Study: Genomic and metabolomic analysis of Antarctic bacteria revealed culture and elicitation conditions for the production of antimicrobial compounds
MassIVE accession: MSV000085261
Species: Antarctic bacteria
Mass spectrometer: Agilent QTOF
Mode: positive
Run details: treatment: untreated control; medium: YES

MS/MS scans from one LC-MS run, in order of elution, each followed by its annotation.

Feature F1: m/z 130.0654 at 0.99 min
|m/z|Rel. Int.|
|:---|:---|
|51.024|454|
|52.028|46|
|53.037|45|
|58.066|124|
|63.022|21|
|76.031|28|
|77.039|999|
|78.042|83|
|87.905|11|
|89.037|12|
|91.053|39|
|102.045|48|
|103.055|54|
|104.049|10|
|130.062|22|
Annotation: Composition C9H8N+; not identified further. (p = 1.00).
Peaks:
  51.024 C4H3+
  53.037 C4H5+
  77.039 C6H5+
  103.055 C8H7+

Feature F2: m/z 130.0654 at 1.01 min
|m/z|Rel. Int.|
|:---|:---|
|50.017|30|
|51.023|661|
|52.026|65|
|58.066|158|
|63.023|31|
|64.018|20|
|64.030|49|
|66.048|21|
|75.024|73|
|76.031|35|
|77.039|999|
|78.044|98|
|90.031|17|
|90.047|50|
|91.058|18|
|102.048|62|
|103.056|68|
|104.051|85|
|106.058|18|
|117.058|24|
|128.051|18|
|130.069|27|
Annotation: Composition C9H8N+; not identified further. (p = 1.00).
Peaks:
  51.023 C4H3+
  77.039 C6H5+

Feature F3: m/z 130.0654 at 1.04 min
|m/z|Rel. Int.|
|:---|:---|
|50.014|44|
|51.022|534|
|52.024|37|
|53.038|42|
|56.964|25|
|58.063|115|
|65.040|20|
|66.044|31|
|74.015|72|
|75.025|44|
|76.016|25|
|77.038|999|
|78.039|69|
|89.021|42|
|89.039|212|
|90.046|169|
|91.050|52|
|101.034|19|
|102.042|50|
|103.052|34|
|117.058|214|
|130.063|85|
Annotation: Ion C9H8N+, likely [M+H]+ of C9H7N; structure open. (p = 0.94).
Ranked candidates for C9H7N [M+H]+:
  0.47 Isoquinoline, c1ccc2cnccc2c1
  0.07 Quinoline, c1ccc2ncccc2c1
  0.05 3-Methyleneindolenine, C=C1C=Nc2ccccc21
  0.41 not listed
Peaks:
  51.022 C4H3+
  53.038 C4H5+
  77.038 C6H5+
  89.039 C7H5+
  130.063 C9H8N+ precursor

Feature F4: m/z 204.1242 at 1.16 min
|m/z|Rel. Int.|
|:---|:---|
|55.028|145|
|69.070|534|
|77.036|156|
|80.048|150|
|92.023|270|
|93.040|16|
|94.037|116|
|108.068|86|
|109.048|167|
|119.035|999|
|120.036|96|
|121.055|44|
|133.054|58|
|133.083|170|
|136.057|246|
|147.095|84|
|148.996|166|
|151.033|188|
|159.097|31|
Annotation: Ion C10H14N5+, likely [M+H]+ of C10H13N5; structure open. (p = 0.94).
Ranked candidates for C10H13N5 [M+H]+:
  0.16 CC(C)=CCn1cnc2ncnc-2c1N
  0.04 N-[(Z)-2-methylbut-2-enyl]-7H-purin-6-amine, CC=C(C)CNc1ncnc2nc[nH]c12
  0.80 not listed
Peaks:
  55.028 C2H3N2+
  69.070 C5H9+
  80.048 C5H6N+
  92.023 C4H2N3+
  119.035 C5H3N4+

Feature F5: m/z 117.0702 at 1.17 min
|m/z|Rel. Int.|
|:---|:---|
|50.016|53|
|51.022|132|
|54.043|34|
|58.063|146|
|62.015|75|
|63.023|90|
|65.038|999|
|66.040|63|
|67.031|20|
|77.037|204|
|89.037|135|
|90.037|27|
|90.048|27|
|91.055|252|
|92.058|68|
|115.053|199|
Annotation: Composition C9H9+; not identified further. (p = 0.90).
Peaks:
  51.022 C4H3+
  63.023 C5H3+
  65.038 C5H5+
  77.037 C6H5+
  89.037 C7H5+
  91.055 C7H7+

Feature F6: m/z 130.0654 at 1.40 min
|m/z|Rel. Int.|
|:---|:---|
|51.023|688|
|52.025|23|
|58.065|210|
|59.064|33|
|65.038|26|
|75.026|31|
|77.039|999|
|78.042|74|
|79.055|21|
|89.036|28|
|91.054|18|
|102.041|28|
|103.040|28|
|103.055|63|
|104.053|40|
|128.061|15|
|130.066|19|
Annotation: Composition C9H8N+; not identified further. (p = 1.00).
Peaks:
  51.023 C4H3+
  77.039 C6H5+
  103.055 C8H7+

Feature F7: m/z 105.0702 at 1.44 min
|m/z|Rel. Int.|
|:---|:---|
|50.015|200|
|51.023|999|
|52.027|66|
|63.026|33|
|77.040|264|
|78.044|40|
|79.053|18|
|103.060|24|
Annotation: Composition C8H9+; not identified further. (p = 1.00).
Peaks:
  51.023 C4H3+
  77.040 C6H5+

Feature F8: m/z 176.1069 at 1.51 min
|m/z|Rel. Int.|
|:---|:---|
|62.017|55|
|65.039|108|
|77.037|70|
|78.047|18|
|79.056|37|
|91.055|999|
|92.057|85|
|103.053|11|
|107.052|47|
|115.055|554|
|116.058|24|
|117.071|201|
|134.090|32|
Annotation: Best ion formula, uncertain: C11H14NO+. (p = 0.58).
Peaks:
  65.039 C5H5+
  77.037 C6H5+
  91.055 C7H7+
  115.055 C9H7+

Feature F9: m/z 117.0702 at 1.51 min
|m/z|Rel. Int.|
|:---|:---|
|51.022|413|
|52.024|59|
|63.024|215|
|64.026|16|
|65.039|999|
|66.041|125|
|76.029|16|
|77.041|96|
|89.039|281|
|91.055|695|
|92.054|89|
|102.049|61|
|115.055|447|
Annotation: Composition C9H9+; not identified further. (p = 0.90).
Peaks:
  51.022 C4H3+
  63.024 C5H3+
  65.039 C5H5+
  89.039 C7H5+
  91.055 C7H7+

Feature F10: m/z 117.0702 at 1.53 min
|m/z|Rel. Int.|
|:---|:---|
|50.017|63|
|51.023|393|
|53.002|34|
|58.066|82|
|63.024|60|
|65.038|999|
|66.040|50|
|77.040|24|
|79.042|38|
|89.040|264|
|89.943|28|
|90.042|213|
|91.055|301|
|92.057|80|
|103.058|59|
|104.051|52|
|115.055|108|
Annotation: Composition C9H9+; not identified further. (p = 0.90).
Peaks:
  51.023 C4H3+
  63.024 C5H3+
  65.038 C5H5+
  91.055 C7H7+

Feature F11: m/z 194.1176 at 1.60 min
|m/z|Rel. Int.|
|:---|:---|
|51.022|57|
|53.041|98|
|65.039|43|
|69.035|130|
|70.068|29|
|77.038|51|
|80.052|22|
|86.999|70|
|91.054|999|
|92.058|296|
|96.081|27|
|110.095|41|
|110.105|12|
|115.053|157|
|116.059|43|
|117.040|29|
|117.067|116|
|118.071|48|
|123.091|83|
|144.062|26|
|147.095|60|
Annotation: Composition C11H16NO2+; not identified further. (p = 0.91).
Peaks:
  51.022 C4H3+
  65.039 C5H5+
  69.035 C4H5O+
  77.038 C6H5+
  91.054 C7H7+
  110.095 C7H12N+
  115.053 C9H7+

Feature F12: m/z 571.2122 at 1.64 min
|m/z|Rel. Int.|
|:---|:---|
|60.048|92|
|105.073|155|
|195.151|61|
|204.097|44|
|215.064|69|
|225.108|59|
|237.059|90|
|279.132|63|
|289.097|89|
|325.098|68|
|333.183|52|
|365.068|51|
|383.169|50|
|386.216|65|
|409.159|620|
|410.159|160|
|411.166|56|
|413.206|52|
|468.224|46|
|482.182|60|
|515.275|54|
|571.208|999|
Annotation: No confident match or formula.

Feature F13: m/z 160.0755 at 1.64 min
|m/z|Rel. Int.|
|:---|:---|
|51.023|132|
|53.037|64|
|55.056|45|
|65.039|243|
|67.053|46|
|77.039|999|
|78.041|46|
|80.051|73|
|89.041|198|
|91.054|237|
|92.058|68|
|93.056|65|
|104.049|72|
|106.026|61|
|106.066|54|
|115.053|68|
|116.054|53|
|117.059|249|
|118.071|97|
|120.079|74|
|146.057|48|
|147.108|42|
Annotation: Composition C10H10NO+; not identified further. (p = 1.00).
Peaks:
  51.023 C4H3+
  53.037 C4H5+
  55.056 C4H7+
  65.039 C5H5+
  67.053 C5H7+
  77.039 C6H5+
  80.051 C5H6N+
  91.054 C7H7+
  104.049 C7H6N+
  106.066 C7H8N+
  115.053 C9H7+

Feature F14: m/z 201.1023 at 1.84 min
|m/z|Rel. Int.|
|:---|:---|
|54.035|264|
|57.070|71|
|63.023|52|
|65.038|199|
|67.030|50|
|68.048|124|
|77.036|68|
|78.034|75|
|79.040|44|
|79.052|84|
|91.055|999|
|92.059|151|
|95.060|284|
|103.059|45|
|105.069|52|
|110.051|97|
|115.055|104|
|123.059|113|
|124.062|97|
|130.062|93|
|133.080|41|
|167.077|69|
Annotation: Ion C12H13N2O+, likely [M+H]+ of C12H12N2O; structure open. (p = 0.94).
Peaks:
  54.035 C3H4N+
  57.070 C4H9+
  63.023 C5H3+
  65.038 C5H5+
  67.030 C3H3N2+
  68.048 C4H6N+
  78.034 C5H4N+
  91.055 C7H7+
  95.060 C5H7N2+
  105.069 C8H9+
  115.055 C9H7+

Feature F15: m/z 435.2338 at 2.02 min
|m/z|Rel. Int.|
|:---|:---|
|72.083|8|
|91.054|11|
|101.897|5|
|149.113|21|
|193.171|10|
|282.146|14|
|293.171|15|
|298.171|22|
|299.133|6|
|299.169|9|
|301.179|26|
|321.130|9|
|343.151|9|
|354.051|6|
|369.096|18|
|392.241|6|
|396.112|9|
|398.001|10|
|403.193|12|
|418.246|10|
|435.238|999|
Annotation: No confident match or formula.

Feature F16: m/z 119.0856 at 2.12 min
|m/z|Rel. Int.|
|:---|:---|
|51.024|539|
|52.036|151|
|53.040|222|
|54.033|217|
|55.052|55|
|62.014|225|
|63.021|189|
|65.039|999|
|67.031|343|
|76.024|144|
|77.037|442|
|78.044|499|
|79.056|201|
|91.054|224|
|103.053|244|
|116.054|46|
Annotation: Composition C9H11+; not identified further. (p = 0.99).
Peaks:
  51.024 C4H3+
  53.040 C4H5+
  65.039 C5H5+
  77.037 C6H5+
  91.054 C7H7+
  103.053 C8H7+

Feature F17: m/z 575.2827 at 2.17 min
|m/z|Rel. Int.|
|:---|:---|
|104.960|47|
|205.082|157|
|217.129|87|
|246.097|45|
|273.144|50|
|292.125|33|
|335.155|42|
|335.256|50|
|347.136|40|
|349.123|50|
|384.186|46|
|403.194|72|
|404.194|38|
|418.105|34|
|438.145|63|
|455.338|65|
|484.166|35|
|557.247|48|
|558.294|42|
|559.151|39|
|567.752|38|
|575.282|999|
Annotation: Unknown.

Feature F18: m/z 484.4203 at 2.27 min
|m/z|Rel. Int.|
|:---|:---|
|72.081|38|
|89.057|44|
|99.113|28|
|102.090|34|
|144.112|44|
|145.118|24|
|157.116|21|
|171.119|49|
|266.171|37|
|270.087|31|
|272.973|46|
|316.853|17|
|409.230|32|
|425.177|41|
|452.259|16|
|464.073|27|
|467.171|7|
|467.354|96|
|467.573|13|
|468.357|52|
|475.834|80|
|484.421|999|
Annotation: Unknown.

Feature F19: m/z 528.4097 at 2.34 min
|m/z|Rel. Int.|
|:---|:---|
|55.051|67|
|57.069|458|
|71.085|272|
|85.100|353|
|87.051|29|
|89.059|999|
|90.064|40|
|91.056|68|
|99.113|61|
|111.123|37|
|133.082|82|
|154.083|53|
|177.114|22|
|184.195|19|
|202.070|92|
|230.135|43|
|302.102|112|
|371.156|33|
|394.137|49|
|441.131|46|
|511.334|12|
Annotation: Ion C26H58NO9+, likely [M+NH4]+ of C26H54O9; structure open. (p = 0.95).
Ranked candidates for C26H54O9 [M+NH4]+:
  0.51 CCCCCCCCCCOCCOCCOCCOCCOCCOCCOCCOCCO
  0.49 not listed
Peaks:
  57.069 C4H9+
  71.085 C5H11+
  85.100 C6H13+
  89.059 C4H9O2+
  202.070 C8H12NO5+

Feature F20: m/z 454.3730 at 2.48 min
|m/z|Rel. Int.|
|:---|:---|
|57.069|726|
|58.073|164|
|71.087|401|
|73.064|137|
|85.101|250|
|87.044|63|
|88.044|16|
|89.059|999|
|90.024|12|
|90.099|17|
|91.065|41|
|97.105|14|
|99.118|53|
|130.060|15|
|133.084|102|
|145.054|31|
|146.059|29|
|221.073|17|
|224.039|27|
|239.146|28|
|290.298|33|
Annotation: Ion C23H52NO7+, likely [M+NH4]+ of C23H48O7; structure open. (p = 0.95).
Ranked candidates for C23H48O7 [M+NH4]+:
  0.21 CCCCCCCCCCCOCCOCCOCCOCCOCCOCCO
  0.79 not listed
Peaks:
  57.069 C4H9+
  71.087 C5H11+
  73.064 C4H9O+
  85.101 C6H13+
  87.044 C4H7O2+
  89.059 C4H9O2+
  99.118 C7H15+
  133.084 C6H13O3+

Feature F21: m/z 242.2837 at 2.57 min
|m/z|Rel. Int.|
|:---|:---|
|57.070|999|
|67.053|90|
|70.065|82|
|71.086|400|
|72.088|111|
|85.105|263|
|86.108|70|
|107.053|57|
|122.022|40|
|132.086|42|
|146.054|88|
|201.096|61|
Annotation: Composition C16H36N+; not identified further. (p = 1.00).
Peaks:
  57.070 C4H9+
  71.086 C5H11+

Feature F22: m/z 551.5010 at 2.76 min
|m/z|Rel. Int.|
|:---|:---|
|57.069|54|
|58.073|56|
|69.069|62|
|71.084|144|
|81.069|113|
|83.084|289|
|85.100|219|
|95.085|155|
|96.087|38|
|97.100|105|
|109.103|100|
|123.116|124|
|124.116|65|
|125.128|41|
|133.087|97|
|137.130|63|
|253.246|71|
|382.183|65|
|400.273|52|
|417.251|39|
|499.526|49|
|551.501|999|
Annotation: Composition C35H67O4+; not identified further. (p = 0.97).
Peaks:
  57.069 C4H9+
  69.069 C5H9+
  71.084 C5H11+
  81.069 C6H9+
  83.084 C6H11+
  85.100 C6H13+
  95.085 C7H11+
  97.100 C7H13+
  123.116 C9H15+
  137.130 C10H17+
  551.501 C35H67O4+ precursor

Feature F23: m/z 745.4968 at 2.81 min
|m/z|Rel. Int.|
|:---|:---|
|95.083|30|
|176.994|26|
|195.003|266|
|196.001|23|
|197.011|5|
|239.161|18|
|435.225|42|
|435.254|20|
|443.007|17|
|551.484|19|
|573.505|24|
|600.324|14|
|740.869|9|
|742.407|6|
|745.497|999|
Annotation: Best ion formula, uncertain: C38H75NaO10P+.
Peaks:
  573.505 C34H69O6+
  745.497 C38H75NaO10P+ precursor

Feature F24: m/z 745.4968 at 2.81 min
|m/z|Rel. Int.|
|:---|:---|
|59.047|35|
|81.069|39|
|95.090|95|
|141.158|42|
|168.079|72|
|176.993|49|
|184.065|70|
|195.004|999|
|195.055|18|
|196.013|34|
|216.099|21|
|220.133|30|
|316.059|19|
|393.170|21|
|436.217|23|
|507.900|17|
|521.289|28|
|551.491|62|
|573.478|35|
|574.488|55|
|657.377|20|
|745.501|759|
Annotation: Ion C38H75NaO10P+, likely [M+Na]+ of C38H75O10P; structure open. Likely class: Glycerophospholipids. (p = 0.93)

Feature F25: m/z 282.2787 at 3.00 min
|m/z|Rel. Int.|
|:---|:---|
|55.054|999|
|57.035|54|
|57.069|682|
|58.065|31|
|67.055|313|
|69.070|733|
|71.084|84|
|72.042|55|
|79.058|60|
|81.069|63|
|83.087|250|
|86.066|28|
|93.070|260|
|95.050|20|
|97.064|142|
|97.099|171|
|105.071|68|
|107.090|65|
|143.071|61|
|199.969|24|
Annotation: Composition C18H36NO+; not identified further. (p = 1.00).
Peaks:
  55.054 C4H7+
  57.035 C3H5O+
  57.069 C4H9+
  67.055 C5H7+
  69.070 C5H9+
  71.084 C5H11+
  81.069 C6H9+
  83.087 C6H11+
  93.070 C7H9+
  97.064 C6H9O+
